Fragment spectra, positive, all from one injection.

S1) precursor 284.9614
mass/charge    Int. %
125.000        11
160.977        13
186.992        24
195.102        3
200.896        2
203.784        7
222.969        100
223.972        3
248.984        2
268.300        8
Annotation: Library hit: Tris(2-chloroethyl) phosphate; C6H12Cl3O4P; [M+H]+; O=P(OCCCl)(OCCCl)OCCCl. Stereochemistry is not determined. (Organic acids and derivatives > Organic phosphoric acids and derivatives). Retention 23.8 min.
Fragment ions: 248.984 C6H12Cl2O4P+ (loss of HCl)

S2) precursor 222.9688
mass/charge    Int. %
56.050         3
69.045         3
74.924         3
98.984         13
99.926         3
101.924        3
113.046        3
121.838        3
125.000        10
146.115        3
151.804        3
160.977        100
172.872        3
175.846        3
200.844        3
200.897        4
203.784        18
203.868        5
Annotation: The ion is C4H10Cl2O4P+. Possibly formed in the source. Retention 24.4 min.

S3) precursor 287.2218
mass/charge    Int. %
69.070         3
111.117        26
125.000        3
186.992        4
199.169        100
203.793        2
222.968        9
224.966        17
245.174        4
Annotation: C16H31O4+; most likely C16H30O4 as [M+H]+. No structure assigned. Retention 26.8 min.
Structure candidates for C16H30O4 [M+H]+, most likely first: 2,2,4-Trimethyl-1,3-pentadienol diisobutyrate, CC(C)C(=O)OCC(C)(C)C(OC(=O)C(C)C)C(C)C, p=19%; CCCOC(=O)C(C)(C)CCC(C)(C)C(=O)OCCC (in silico), p=4%; dipropyl 2-(2-methylpropyl)-2-propan-2-ylpropanedioate, CCCOC(=O)C(CC(C)C)(C(=O)OCCC)C(C)C, p=3%; other, p=74%
Fragment ions: 111.117 C8H15+; 199.169 C12H23O2+ (loss of C4H8O2); 245.174 C13H25O4+ (loss of C3H6)

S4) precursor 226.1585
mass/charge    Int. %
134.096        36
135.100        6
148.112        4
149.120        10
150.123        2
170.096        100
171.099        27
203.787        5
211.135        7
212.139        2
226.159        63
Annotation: The ion is C16H20N+. Likely class: Benzene and substituted derivatives. Retention 26.2 min.
Fragment ions: 134.096 C9H12N+ (loss of C7H8); 170.096 C12H12N+ (loss of C4H8); 226.159 C16H20N+ (precursor)

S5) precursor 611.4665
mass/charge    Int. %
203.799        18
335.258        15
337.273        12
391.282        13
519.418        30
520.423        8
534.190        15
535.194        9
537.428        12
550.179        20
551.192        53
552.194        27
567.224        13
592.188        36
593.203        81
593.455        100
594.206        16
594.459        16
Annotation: No confident match or formula. Retention 27.2 min.

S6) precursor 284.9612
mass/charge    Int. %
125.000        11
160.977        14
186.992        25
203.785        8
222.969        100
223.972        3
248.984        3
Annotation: Putatively Tris(2-chloroethyl) phosphate (C6H12Cl3O4P, [M+H]+): O=P(OCCCl)(OCCCl)OCCCl. Belongs to Organic acids and derivatives / Organic phosphoric acids and derivatives. Retention 24.4 min.
Fragment ions: 248.984 C6H12Cl2O4P+ (loss of HCl)

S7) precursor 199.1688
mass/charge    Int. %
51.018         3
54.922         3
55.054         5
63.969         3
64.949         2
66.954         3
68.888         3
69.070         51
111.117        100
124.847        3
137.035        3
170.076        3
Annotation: The ion is C12H23O2+. Retention 27.0 min.
Fragment ions: 55.054 C4H7+; 69.070 C5H9+; 111.117 C8H15+ (loss of C4H8O2)

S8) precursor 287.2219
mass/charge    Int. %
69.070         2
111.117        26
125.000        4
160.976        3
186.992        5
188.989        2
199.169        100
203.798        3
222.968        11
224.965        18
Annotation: C16H31O4+; most likely C16H30O4 as [M+H]+. No structure assigned. Retention 27.0 min.
Structure candidates for C16H30O4 [M+H]+, most likely first: 2,2,4-Trimethyl-1,3-pentadienol diisobutyrate, CC(C)C(=O)OCC(C)(C)C(OC(=O)C(C)C)C(C)C, p=19%; CCCOC(=O)C(C)(C)CCC(C)(C)C(=O)OCCC (in silico), p=4%; dipropyl 2-(2-methylpropyl)-2-propan-2-ylpropanedioate, CCCOC(=O)C(CC(C)C)(C(=O)OCCC)C(C)C, p=3%; other, p=74%
Fragment ions: 111.117 C8H15+; 199.169 C12H23O2+ (loss of C4H8O2)

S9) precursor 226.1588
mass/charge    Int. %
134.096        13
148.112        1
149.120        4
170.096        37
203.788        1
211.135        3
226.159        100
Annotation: The ion is C16H20N+. Likely class: Benzene and substituted derivatives. Retention 26.1 min.
Fragment ions: 134.096 C9H12N+ (loss of C7H8); 149.120 C10H15N+•; 170.096 C12H12N+ (loss of C4H8); 226.159 C16H20N+ (precursor)

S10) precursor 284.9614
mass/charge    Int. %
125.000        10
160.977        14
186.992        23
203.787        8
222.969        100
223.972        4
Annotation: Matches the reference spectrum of Tris(2-chloroethyl) phosphate. Formula C6H12Cl3O4P, ion [M+H]+, structure O=P(OCCCl)(OCCCl)OCCCl. Class: Organic acids and derivatives > Organic phosphoric acids and derivatives. Retention 24.2 min.

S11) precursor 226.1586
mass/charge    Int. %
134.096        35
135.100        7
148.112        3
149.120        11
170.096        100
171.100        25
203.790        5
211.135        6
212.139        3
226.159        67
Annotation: The ion is C16H20N+. Likely class: Benzene and substituted derivatives. Retention 26.3 min.
Fragment ions: 134.096 C9H12N+ (loss of C7H8); 149.120 C10H15N+•; 170.096 C12H12N+ (loss of C4H8); 226.159 C16H20N+ (precursor)

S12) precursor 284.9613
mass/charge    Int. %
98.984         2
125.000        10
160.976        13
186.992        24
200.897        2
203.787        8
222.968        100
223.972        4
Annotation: Level 2: Tris(2-chloroethyl) phosphate | C6H12Cl3O4P | [M+H]+ | O=P(OCCCl)(OCCCl)OCCCl. Belongs to Organic acids and derivatives / Organic phosphoric acids and derivatives. Retention 24.3 min.

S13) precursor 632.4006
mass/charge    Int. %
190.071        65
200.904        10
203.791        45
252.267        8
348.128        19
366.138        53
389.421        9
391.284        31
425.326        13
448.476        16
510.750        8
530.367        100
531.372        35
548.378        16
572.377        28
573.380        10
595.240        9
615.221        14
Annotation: Unknown. Retention 28.5 min.

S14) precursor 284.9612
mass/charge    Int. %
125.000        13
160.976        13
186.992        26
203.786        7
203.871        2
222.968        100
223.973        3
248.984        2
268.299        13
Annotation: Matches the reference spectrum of Tris(2-chloroethyl) phosphate. Formula C6H12Cl3O4P, ion [M+H]+, structure O=P(OCCCl)(OCCCl)OCCCl. Belongs to Organic acids and derivatives / Organic phosphoric acids and derivatives. Retention 23.7 min.
Fragment ions: 248.984 C6H12Cl2O4P+ (loss of HCl)

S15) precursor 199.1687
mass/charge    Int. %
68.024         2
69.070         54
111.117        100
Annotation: The ion is C12H23O2+. Retention 26.9 min.
Fragment ions: 69.070 C5H9+; 111.117 C8H15+ (loss of C4H8O2)

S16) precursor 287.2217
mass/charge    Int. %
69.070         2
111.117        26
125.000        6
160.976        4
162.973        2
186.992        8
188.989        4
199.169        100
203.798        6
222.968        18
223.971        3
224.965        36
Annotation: C16H31O4+; most likely C16H30O4 as [M+H]+. No structure assigned. Retention 27.1 min.
Structure candidates for C16H30O4 [M+H]+, most likely first: 2,2,4-Trimethyl-1,3-pentadienol diisobutyrate, CC(C)C(=O)OCC(C)(C)C(OC(=O)C(C)C)C(C)C, p=19%; CCCOC(=O)C(C)(C)CCC(C)(C)C(=O)OCCC (in silico), p=4%; dipropyl 2-(2-methylpropyl)-2-propan-2-ylpropanedioate, CCCOC(=O)C(CC(C)C)(C(=O)OCCC)C(C)C, p=3%; other, p=74%
Fragment ions: 111.117 C8H15+; 199.169 C12H23O2+ (loss of C4H8O2)

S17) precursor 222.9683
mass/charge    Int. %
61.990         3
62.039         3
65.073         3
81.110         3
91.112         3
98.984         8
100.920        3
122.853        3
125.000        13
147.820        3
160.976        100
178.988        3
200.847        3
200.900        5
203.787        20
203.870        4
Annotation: The ion is C4H10Cl2O4P+. Possibly formed in the source. Retention 26.1 min.

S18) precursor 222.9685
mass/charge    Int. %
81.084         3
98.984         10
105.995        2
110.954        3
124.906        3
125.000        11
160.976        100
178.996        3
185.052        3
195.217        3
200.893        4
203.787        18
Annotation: The ion is C4H10Cl2O4P+. Possibly formed in the source. Retention 23.6 min.

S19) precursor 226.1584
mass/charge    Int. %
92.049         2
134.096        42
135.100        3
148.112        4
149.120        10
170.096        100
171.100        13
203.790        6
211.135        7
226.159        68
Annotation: The ion is C16H20N+. Likely class: Benzene and substituted derivatives. Retention 26.1 min.
Fragment ions: 134.096 C9H12N+ (loss of C7H8); 170.096 C12H12N+ (loss of C4H8); 226.159 C16H20N+ (precursor)

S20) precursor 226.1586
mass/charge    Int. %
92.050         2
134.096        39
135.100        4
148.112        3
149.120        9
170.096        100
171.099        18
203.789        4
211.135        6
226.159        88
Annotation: The ion is C16H20N+. Likely class: Benzene and substituted derivatives. Retention 26.2 min.
Fragment ions: 134.096 C9H12N+ (loss of C7H8); 170.096 C12H12N+ (loss of C4H8); 226.159 C16H20N+ (precursor)

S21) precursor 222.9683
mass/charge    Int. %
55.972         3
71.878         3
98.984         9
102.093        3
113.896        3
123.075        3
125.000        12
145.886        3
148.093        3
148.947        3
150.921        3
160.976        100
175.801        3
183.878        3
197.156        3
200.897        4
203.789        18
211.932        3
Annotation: The ion is C4H10Cl2O4P+. Possibly formed in the source. Retention 24.3 min.

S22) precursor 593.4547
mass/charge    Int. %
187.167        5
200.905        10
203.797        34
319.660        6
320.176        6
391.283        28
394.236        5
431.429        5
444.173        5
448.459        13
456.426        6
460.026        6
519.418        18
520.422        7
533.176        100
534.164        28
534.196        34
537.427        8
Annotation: Unknown. Retention 27.0 min.

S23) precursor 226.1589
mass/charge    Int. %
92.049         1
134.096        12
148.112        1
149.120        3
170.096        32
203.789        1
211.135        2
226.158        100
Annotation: The ion is C16H20N+. Likely class: Benzene and substituted derivatives. Retention 26.2 min.
Fragment ions: 134.096 C9H12N+ (loss of C7H8); 149.120 C10H15N+•; 170.096 C12H12N+ (loss of C4H8); 226.158 C16H20N+ (precursor)

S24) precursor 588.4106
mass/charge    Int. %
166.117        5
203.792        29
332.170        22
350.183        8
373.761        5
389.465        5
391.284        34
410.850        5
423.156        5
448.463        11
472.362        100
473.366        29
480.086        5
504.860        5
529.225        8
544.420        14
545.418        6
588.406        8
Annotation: Unknown. Retention 26.4 min.

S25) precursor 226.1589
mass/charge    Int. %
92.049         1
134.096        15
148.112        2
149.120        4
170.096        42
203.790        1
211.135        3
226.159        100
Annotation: The ion is C16H20N+. Likely class: Benzene and substituted derivatives. Retention 26.2 min.
Fragment ions: 134.096 C9H12N+ (loss of C7H8); 170.096 C12H12N+ (loss of C4H8); 226.159 C16H20N+ (precursor)

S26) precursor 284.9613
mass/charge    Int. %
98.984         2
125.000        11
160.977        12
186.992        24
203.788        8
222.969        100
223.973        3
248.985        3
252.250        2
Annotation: Tris(2-chloroethyl) phosphate, C6H12Cl3O4P, [M+H]+, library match (level 2). SMILES O=P(OCCCl)(OCCCl)OCCCl. Compound class: Organic acids and derivatives / Organic phosphoric acids and derivatives. Retention 24.1 min.
Fragment ions: 248.985 C6H12Cl2O4P+ (loss of HCl)

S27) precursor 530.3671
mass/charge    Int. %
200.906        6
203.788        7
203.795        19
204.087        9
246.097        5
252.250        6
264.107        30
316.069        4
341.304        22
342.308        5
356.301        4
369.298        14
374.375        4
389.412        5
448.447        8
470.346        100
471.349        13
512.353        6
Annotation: No annotation. Retention 27.7 min.

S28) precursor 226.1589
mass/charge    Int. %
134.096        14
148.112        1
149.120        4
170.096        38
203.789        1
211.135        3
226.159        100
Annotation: The ion is C16H20N+. Likely class: Benzene and substituted derivatives. Retention 26.2 min.
Fragment ions: 134.096 C9H12N+ (loss of C7H8); 149.120 C10H15N+•; 170.096 C12H12N+ (loss of C4H8); 226.159 C16H20N+ (precursor)

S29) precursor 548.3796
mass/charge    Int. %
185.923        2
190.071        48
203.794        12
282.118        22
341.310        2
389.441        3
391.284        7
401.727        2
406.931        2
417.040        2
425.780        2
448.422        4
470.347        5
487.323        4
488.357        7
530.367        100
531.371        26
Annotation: Not annotated. Retention 27.6 min.

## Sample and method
Organism or sample type: Chrysotila carterae
Acquired on: LTQ Orbitrap
Material: microalgal culture extract
Extract: ethyl acetate
Strain: CCAP 961-5
Study: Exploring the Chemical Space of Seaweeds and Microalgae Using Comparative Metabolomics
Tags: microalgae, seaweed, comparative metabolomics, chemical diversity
